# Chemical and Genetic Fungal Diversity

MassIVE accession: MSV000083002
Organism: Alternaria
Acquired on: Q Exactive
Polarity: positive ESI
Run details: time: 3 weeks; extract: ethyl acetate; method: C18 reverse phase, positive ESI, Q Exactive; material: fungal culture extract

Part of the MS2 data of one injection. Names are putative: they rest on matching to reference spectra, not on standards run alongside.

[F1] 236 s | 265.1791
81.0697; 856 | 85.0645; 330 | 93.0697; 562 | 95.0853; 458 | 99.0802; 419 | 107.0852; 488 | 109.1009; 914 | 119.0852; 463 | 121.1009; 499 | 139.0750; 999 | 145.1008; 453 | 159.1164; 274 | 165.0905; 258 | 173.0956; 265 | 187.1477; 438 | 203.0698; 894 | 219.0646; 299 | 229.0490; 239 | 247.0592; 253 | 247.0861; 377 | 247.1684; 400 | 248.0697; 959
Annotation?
The ion is C16H25O3+. Confidence 1.00.
Peak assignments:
- 247.1684 = C16H23O2+ (loss of H2O)
- 187.1477 = C14H19+ (loss of C2H6O3)
- 165.0905 = C10H13O2+
- 159.1164 = C12H15+
- 145.1008 = C11H13+
- 139.0750 = C8H11O2+
- 119.0852 = C9H11+
- 109.1009 = C8H13+
- 107.0852 = C8H11+
- 99.0802 = C6H11O+
- 95.0853 = C7H11+
- 93.0697 = C7H9+
- 85.0645 = C5H9O+
- 81.0697 = C6H9+

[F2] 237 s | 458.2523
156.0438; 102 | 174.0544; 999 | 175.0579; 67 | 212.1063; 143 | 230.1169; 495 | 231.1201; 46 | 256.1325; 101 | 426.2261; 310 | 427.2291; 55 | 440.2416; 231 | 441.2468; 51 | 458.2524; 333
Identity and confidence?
Ion formula probably C26H36NO6+. Confidence 0.74.
Peak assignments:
- 458.2524 = C26H36NO6+ (precursor)
- 440.2416 = C26H34NO5+ (loss of H2O)
- 426.2261 = C25H32NO5+ (loss of CH4O)
- 256.1325 = C16H18NO2+
- 230.1169 = C14H16NO2+
- 212.1063 = C14H14NO+
- 174.0544 = C10H8NO2+
- 156.0438 = C10H6NO+

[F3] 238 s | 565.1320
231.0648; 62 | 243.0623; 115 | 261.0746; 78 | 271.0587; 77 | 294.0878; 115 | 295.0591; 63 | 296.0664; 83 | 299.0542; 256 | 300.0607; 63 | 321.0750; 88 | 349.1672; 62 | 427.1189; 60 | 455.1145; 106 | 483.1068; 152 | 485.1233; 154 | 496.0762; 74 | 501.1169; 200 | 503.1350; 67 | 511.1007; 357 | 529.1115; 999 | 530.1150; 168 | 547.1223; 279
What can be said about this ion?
C29H25O12+; most likely C29H24O12 as [M+H]+. No structure assigned. Confidence 0.99.
Peak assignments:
- 547.1223 = C29H23O11+ (loss of H2O)
- 529.1115 = C29H21O10+ (loss of 2 H2O)
- 511.1007 = C29H19O9+ (loss of 3 H2O)
- 501.1169 = C28H21O9+ (loss of CH2O2 + H2O)
- 485.1233 = C28H21O8+ (loss of CH4O4)
- 483.1068 = C28H19O8+ (loss of CH6O4)
- 321.0750 = C19H13O5+
- 299.0542 = C16H11O6+
- 295.0591 = C17H11O5+
- 294.0878 = C18H14O4+•
- 271.0587 = C15H11O5+
- 261.0746 = C14H13O5+
- 231.0648 = C13H11O4+

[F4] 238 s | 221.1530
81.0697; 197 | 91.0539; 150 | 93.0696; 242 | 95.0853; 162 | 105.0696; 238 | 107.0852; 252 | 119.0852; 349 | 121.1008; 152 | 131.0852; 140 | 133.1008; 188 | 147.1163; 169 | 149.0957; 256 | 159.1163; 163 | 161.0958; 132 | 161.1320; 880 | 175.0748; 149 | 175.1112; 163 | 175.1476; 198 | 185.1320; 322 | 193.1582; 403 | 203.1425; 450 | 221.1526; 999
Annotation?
The ion is C14H21O2+. Confidence 1.00.
Peak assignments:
- 221.1526 = C14H21O2+ (precursor)
- 203.1425 = C14H19O+ (loss of H2O)
- 193.1582 = C13H21O+ (loss of CO)
- 185.1320 = C14H17+ (loss of 2 H2O)
- 175.1476 = C13H19+ (loss of CH2O2)
- 175.1112 = C12H15O+ (loss of C2H6O)
- 161.1320 = C12H17+ (loss of C2H4O2)
- 161.0958 = C11H13O+ (loss of C3H8O)
- 159.1163 = C12H15+ (loss of C2H6O2)
- 149.0957 = C10H13O+ (loss of C4H8O)
- 147.1163 = C11H15+ (loss of C3H6O2)
- 133.1008 = C10H13+ (loss of C4H8O2)
- 131.0852 = C10H11+ (loss of C4H10O2)
- 119.0852 = C9H11+
- 107.0852 = C8H11+
- 105.0696 = C8H9+
- 95.0853 = C7H11+
- 93.0696 = C7H9+
- 91.0539 = C7H7+
- 81.0697 = C6H9+

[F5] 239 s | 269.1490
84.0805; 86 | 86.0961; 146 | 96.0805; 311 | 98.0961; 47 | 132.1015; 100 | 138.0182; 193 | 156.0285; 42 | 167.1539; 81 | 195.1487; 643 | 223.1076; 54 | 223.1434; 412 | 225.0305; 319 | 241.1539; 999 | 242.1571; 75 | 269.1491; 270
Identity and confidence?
C13H21N2O4+; most likely C13H20N2O4 as [M+H]+. No structure assigned. Confidence 0.94.
Possible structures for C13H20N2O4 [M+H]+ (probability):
- Gramipiperazine B, CCC(C)C1NC(=O)C2CCCC(C(=O)O)N2C1=O, p=0.25
- CC(C)CC1NC(=O)C2CCCC(C(=O)O)N2C1=O (in silico), p=0.03
- something else, p=0.72
Peak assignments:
- 269.1491 = C13H21N2O4+ (precursor)
- 241.1539 = C12H21N2O3+ (loss of CO)
- 223.1434 = C12H19N2O2+ (loss of CH2O2)
- 223.1076 = C11H15N2O3+ (loss of C2H6O)
- 195.1487 = C11H19N2O+ (loss of C2H2O3)
- 167.1539 = C10H19N2+
- 156.0285 = C6H6NO4+
- 138.0182 = C6H4NO3+
- 132.1015 = C6H14NO2+
- 98.0961 = C6H12N+
- 96.0805 = C6H10N+
- 86.0961 = C5H12N+
- 84.0805 = C5H10N+

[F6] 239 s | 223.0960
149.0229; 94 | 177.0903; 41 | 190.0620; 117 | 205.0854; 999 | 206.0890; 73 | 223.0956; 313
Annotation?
C12H15O4+; most likely C12H14O4 as [M+H]+. No structure assigned. Confidence 0.94.
Peak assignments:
- 223.0956 = C12H15O4+ (precursor)
- 205.0854 = C12H13O3+ (loss of H2O)
- 190.0620 = C11H10O3+•
- 177.0903 = C11H13O2+ (loss of CH2O2)
- 149.0229 = C8H5O3+ (loss of C4H10O)

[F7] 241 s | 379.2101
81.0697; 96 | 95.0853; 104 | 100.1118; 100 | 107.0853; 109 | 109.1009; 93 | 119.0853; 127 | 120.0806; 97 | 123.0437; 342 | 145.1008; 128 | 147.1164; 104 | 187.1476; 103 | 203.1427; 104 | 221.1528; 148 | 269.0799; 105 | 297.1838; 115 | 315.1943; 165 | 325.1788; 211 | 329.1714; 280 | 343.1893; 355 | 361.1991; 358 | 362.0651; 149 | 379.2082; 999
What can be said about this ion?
Best formula C21H30O6 as [M+H]+; not identified further.
Peak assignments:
- 379.2082 = C21H31O6+ (precursor)
- 361.1991 = C21H29O5+ (loss of H2O)
- 343.1893 = C21H27O4+ (loss of 2 H2O)
- 325.1788 = C21H25O3+ (loss of 3 H2O)
- 315.1943 = C20H27O3+ (loss of CH2O2 + H2O)
- 297.1838 = C20H25O2+ (loss of CH6O4)
- 221.1528 = C14H21O2+
- 203.1427 = C14H19O+
- 187.1476 = C14H19+
- 147.1164 = C11H15+
- 145.1008 = C11H13+
- 123.0437 = C7H7O2+
- 119.0853 = C9H11+
- 109.1009 = C8H13+
- 107.0853 = C8H11+
- 95.0853 = C7H11+
- 81.0697 = C6H9+

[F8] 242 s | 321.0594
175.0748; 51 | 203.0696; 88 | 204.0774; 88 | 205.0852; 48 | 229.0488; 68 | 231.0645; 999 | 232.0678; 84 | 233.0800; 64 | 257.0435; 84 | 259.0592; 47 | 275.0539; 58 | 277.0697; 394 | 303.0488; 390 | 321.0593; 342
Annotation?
Formula C15H12O8, ion [M+H]+. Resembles alternarian acid (OC(=O)c1c(O)cc(OC)cc1-c1c(C)cc(C(=O)O)oc1=O) but not peak for peak; possibly an isomer. Class: Benzenoids > Benzene and substituted derivatives.
Peak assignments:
- 321.0593 = C15H13O8+ (precursor)
- 303.0488 = C15H11O7+ (loss of H2O)
- 277.0697 = C14H13O6+ (loss of CO2)
- 275.0539 = C14H11O6+ (loss of CH2O2)
- 259.0592 = C14H11O5+ (loss of CH2O3)
- 257.0435 = C14H9O5+ (loss of CH2O2 + H2O)
- 231.0645 = C13H11O4+ (loss of C2H2O4)

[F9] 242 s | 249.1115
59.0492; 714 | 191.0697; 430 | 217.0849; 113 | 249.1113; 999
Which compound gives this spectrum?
The ion is C14H17O4+. Confidence 1.00.
Peak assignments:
- 249.1113 = C14H17O4+ (precursor)
- 217.0849 = C13H13O3+ (loss of CH4O)
- 191.0697 = C11H11O3+ (loss of C3H6O)
- 59.0492 = C3H7O+

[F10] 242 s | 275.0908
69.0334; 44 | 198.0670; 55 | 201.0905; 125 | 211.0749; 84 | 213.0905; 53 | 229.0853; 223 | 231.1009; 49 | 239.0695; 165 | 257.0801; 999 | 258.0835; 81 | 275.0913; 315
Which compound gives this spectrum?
C15H15O5+; most likely C15H14O5 as [M+H]+. No structure assigned. Likely class: Benzopyrans. Confidence 0.96.
Possible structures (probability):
- Altenuene, COc1cc(O)c2c(c1)C1=CC(O)C(O)CC1(C)OC2=O as [M+H-H2O]+, p=0.06
- (R)Semivioxanthin, COc1cc(O)c2c(O)c3c(cc2c1)CC(C)OC3=O as [M+H]+, p=0.05
- COc1cc(O)c2c(c1)C1=CC(=O)CCC1(C)OC2=O as [M+H]+ (in silico), p=0.03
- something else, p=0.86
Peak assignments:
- 275.0913 = C15H15O5+ (precursor)
- 257.0801 = C15H13O4+ (loss of H2O)
- 239.0695 = C15H11O3+ (loss of 2 H2O)
- 231.1009 = C14H15O3+ (loss of CO2)
- 229.0853 = C14H13O3+ (loss of CH2O2)
- 213.0905 = C14H13O2+ (loss of CH2O3)
- 211.0749 = C14H11O2+ (loss of CH2O2 + H2O)
- 201.0905 = C13H13O2+ (loss of C2H2O3)
- 69.0334 = C4H5O+

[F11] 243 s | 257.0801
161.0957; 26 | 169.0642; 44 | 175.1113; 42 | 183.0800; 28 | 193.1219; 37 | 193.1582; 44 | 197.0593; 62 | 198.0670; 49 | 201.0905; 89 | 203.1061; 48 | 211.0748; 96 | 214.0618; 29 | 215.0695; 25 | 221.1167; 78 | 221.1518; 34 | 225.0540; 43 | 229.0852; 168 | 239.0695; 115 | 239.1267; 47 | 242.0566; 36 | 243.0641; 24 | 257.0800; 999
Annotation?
The ion is C15H13O4+. May be an in-source fragment. Confidence 1.00.
Peak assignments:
- 257.0800 = C15H13O4+ (precursor)
- 243.0641 = C14H11O4+ (loss of CH2)
- 242.0566 = C14H10O4+•
- 239.0695 = C15H11O3+ (loss of H2O)
- 229.0852 = C14H13O3+ (loss of CO)
- 225.0540 = C14H9O3+ (loss of CH4O)
- 215.0695 = C13H11O3+ (loss of C2H2O)
- 214.0618 = C13H10O3+•
- 211.0748 = C14H11O2+ (loss of CH2O2)
- 201.0905 = C13H13O2+ (loss of C2O2)
- 198.0670 = C13H10O2+•
- 197.0593 = C13H9O2+ (loss of C2H4O2)
- 183.0800 = C13H11O+ (loss of C2H2O3)
- 169.0642 = C12H9O+ (loss of C3H4O3)

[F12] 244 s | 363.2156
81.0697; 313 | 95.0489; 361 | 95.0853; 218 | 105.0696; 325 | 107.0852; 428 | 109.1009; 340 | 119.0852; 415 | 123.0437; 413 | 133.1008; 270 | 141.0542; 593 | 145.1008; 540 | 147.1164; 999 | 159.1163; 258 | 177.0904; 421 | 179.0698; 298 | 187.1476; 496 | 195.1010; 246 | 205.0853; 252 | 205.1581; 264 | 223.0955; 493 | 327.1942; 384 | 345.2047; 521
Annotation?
C21H31O5+; most likely C21H30O5 as [M+H]+. No structure assigned. Confidence 0.85.
Peak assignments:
- 345.2047 = C21H29O4+ (loss of H2O)
- 327.1942 = C21H27O3+ (loss of 2 H2O)
- 223.0955 = C12H15O4+
- 205.1581 = C14H21O+
- 205.0853 = C12H13O3+
- 195.1010 = C11H15O3+
- 187.1476 = C14H19+
- 179.0698 = C10H11O3+
- 177.0904 = C11H13O2+
- 159.1163 = C12H15+
- 147.1164 = C11H15+
- 145.1008 = C11H13+
- 141.0542 = C7H9O3+
- 133.1008 = C10H13+
- 123.0437 = C7H7O2+
- 119.0852 = C9H11+
- 109.1009 = C8H13+
- 107.0852 = C8H11+
- 105.0696 = C8H9+
- 95.0853 = C7H11+
- 95.0489 = C6H7O+
- 81.0697 = C6H9+
